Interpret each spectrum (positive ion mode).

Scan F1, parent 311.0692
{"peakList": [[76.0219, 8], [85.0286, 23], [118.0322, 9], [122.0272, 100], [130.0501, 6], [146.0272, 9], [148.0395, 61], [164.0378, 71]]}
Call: Likely formula C13H14N2O5S ([M+H]+, ion C13H15N2O5S+). Class: Carboxylic acids and derivatives. Eluted at 2.3 min.
Peak formulas, by exact mass: m/z 76.0219 C2H6NS+ | m/z 85.0286 C4H5O2+ | m/z 118.0322 C4H8NOS+ (C9H7NO4 lost) | m/z 122.0272 C3H8NO2S+ (C10H7NO3 lost) | m/z 130.0501 C5H8NO3+ (C8H7NO2S lost) | m/z 146.0272 C5H8NO2S+ (C8H7NO3 lost) | m/z 148.0395 C8H6NO2+ (C5H9NO3S lost) | m/z 164.0378 C5H10NO3S+ (C8H5NO2 lost)

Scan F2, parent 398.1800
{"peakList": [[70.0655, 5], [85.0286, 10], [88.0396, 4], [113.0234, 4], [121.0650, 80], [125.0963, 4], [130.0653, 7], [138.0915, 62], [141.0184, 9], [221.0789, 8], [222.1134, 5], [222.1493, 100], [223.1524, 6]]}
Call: Likely formula C19H27NO8 ([M+H]+, ion C19H28NO8+). Eluted at 2.3 min.
Peak formulas, by exact mass: m/z 70.0655 C4H8N+ | m/z 85.0286 C4H5O2+ | m/z 88.0396 C3H6NO2+ | m/z 113.0234 C5H5O3+ | m/z 121.0650 C8H9O+ | m/z 125.0963 C8H13O+ | m/z 130.0653 C9H8N+ | m/z 138.0915 C8H12NO+ | m/z 141.0184 C6H5O4+ | m/z 222.1134 C12H16NO3+ (C7H12O5 lost) | m/z 222.1493 C13H20NO2+ (C6H8O6 lost)
Chance of each structure for C19H27NO8 [M+H]+: CC(C)CC(=O)NCCc1ccc(OC2OC(C(=O)O)C(O)C(O)C2O)cc1 (in silico), p=0.12 | CCCCC(=O)NCCc1ccc(OC2OC(C(=O)O)C(O)C(O)C2O)cc1 (in silico), p=0.04 | none of these, p=0.84

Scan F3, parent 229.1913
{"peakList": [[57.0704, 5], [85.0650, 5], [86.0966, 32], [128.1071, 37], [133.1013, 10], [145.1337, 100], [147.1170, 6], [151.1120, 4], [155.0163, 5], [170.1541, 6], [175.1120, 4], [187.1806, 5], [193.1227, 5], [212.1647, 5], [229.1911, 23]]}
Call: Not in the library, but it fragments like a known compound (CCC(=O)NCCCCCNC(C)=O) offset by +28.0313 = +C2H4. Likely C12H24N2O2, observed as [M+H]+. Treat the relationship as a lead only. Eluted at 2.2 min.
Peak formulas, by exact mass: m/z 85.0650 C5H9O+ (C7H16N2O lost) | m/z 86.0966 C5H12N+ (C7H13NO2 lost) | m/z 128.1071 C7H14NO+ (C5H11NO lost) | m/z 145.1337 C7H17N2O+ (C5H8O lost) | m/z 170.1541 C10H20NO+ (C2H5NO lost) | m/z 187.1806 C10H23N2O+ (C2H2O lost) | m/z 212.1647 C12H22NO2+ (NH3 lost) | m/z 229.1911 precursor

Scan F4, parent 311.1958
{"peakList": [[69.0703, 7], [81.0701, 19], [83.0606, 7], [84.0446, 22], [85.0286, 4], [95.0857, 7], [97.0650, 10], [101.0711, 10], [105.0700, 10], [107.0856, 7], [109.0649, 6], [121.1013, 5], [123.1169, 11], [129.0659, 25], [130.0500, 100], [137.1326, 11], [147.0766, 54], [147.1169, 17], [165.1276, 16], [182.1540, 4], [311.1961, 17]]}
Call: Likely formula C16H26N2O4 ([M+H]+, ion C16H27N2O4+). Class: Carboxylic acids and derivatives. Eluted at 2.5 min.
Peak formulas, by exact mass: m/z 69.0703 C5H9+ | m/z 81.0701 C6H9+ | m/z 83.0606 C4H7N2+ | m/z 84.0446 C4H6NO+ | m/z 85.0286 C4H5O2+ | m/z 95.0857 C7H11+ | m/z 97.0650 C6H9O+ | m/z 101.0711 C4H9N2O+ | m/z 105.0700 C8H9+ | m/z 107.0856 C8H11+ | m/z 109.0649 C7H9O+ | m/z 121.1013 C9H13+ (C7H14N2O4 lost) | m/z 123.1169 C9H15+ (C7H12N2O4 lost) | m/z 129.0659 C5H9N2O2+ (C11H18O2 lost) | m/z 130.0500 C5H8NO3+ (C11H19NO lost) | m/z 137.1326 C10H17+ (C6H10N2O4 lost) | m/z 147.0766 C5H11N2O3+ (C11H16O lost) | m/z 147.1169 C11H15+ (C5H12N2O4 lost) | m/z 165.1276 C11H17O+ (C5H10N2O3 lost) | m/z 182.1540 C11H20NO+ (C5H7NO3 lost) | m/z 311.1961 precursor

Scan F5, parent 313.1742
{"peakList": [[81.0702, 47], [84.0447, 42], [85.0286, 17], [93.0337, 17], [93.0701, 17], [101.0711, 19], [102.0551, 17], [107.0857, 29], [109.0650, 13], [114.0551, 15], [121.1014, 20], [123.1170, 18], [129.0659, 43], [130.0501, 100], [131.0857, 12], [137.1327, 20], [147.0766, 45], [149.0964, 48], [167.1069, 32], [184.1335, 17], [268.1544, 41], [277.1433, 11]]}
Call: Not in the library, but it fragments like FA 11:2 amide of glutamine offset by +1.9793 = +O -CH2. So [M+H]+ of C15H24N2O5. The scaffold is a hypothesis. Eluted at 2.1 min.
Peak formulas, by exact mass: m/z 81.0702 C6H9+ | m/z 84.0447 C4H6NO+ | m/z 85.0286 C4H5O2+ | m/z 93.0337 C6H5O+ | m/z 93.0701 C7H9+ | m/z 101.0711 C4H9N2O+ | m/z 102.0551 C4H8NO2+ | m/z 107.0857 C8H11+ | m/z 109.0650 C7H9O+ | m/z 121.1014 C9H13+ (C6H12N2O5 lost) | m/z 123.1170 C9H15+ (C6H10N2O5 lost) | m/z 129.0659 C5H9N2O2+ (C10H16O3 lost) | m/z 130.0501 C5H8NO3+ (C10H17NO2 lost) | m/z 137.1327 C10H17+ (C5H8N2O5 lost) | m/z 147.0766 C5H11N2O3+ (C10H14O2 lost) | m/z 149.0964 C10H13O+ (C5H12N2O4 lost) | m/z 167.1069 C10H15O2+ (C5H10N2O3 lost) | m/z 184.1335 C10H18NO2+ (C5H7NO3 lost) | m/z 268.1544 C14H22NO4+ (CH3NO lost)

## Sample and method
Organism or sample type: Homo sapiens
MS platform: Q Exactive
Material: urine
Extract: methanol
Clinical group: healthy
Method: C18 positive ESI, Q Exactive
Title: Amerindians UrbanizationGradient
MassIVE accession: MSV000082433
